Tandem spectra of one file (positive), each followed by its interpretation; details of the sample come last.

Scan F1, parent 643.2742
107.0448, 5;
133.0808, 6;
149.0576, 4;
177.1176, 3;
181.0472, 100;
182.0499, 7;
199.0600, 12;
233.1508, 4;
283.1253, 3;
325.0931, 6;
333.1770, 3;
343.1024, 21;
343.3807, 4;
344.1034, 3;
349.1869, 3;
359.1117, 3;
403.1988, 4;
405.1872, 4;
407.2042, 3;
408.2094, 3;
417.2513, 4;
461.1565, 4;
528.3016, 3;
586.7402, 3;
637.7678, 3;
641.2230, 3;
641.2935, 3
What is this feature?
Assigned ions: 343.1024 C15H19O9+, 325.0931 C15H17O8+, 199.0600 C9H11O5+, 181.0472 C9H9O4+. C34H43O12+; most likely C34H42O12 as [M+H]+. No structure assigned. tR 3.3 min.
Ranked candidates for C34H42O12 [M+H]+: COc1cc(C(=O)OCC2OC(OC(CCCCc3ccc(O)cc3)CCc3ccc(O)cc3)C(O)C(O)C2O)cc(OC)c1O (in silico): 19%; other: 81%

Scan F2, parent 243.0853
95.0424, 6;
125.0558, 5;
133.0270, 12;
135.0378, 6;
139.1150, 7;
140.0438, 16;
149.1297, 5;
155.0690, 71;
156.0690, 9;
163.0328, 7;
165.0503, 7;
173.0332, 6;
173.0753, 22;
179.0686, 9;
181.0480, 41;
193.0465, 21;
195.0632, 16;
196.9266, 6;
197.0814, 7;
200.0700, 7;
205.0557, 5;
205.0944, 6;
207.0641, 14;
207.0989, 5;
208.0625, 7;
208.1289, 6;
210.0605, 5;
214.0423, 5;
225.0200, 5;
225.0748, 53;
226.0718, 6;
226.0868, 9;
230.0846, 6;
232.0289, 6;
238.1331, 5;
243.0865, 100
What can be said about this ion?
Assigned ions: 225.0748 C11H13O5+, 155.0690 C8H11O3+. Ion formula C11H15O6+; adduct and structure open. tR 1.9 min.
Ranked candidates for C11H14O6 [M+H]+: 2,3-dihydroxy-1-(4-hydroxy-3,5-dimethoxyphenyl)propan-1-one, COc1cc(C(=O)C(O)CO)cc(OC)c1O: 31%; COc1cc(C(=O)C(O)CO)cc(CO)c1O: 6%; 3,3-dihydroxy-1-(4-hydroxy-3,5-dimethoxyphenyl)propan-1-one, COc1cc(C(=O)CC(O)O)cc(OC)c1O: 6%; other: 57%

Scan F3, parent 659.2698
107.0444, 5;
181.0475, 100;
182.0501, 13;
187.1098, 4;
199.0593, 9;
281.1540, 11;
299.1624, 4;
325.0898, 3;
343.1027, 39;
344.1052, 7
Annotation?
Assigned ions: 343.1027 C15H19O9+, 281.1540 C19H21O2+, 181.0475 C9H9O4+. Ion formula C34H43O13+; adduct and structure open. tR 3.1 min.

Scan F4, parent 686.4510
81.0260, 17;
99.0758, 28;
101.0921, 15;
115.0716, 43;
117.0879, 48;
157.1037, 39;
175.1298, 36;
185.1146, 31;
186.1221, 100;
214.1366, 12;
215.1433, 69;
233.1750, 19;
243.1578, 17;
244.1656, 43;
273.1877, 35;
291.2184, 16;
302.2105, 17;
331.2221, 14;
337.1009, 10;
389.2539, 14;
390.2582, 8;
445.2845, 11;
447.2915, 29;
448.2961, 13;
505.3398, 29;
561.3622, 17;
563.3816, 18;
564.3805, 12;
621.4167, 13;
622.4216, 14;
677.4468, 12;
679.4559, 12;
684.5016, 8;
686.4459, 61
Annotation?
Peaks explained: 561.3622 C26H48F3N8S+, 214.1366 C10H20N3S+, 157.1037 C9H17S+. Formula only (level 4): C33H58F3N9OS, [M+H]+. tR 5.8 min.

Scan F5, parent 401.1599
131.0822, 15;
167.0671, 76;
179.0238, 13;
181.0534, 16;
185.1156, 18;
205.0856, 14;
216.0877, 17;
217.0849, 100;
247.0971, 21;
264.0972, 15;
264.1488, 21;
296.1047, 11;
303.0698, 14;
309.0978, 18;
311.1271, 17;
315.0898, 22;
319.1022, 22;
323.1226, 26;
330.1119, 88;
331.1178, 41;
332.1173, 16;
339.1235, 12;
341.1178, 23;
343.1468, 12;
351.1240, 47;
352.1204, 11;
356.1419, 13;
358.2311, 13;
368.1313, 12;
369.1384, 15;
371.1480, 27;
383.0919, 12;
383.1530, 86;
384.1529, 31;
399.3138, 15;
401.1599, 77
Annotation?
Peaks explained: 371.1480 C21H23O6+, 351.1240 C21H19O5+, 309.0978 C15H17O7+, 247.0971 C14H15O4+, 217.0849 C13H13O3+, 185.1156 C10H17O3+. Ion formula C22H25O7+; adduct and structure open. tR 2.8 min.
Ranked candidates for C22H26O8 [M+H-H2O]+: syringaresinol, COc1cc(C2OCC3C(c4cc(OC)c(O)c(OC)c4)OCC23)cc(OC)c1O: 30%; other: 70%

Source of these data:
Sample origin: Homo sapiens
MS platform: maXis
Study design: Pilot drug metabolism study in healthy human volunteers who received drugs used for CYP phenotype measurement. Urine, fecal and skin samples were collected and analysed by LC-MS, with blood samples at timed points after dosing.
Clinical group: healthy
Material: skin
Study: DrugMetabolism
Accession: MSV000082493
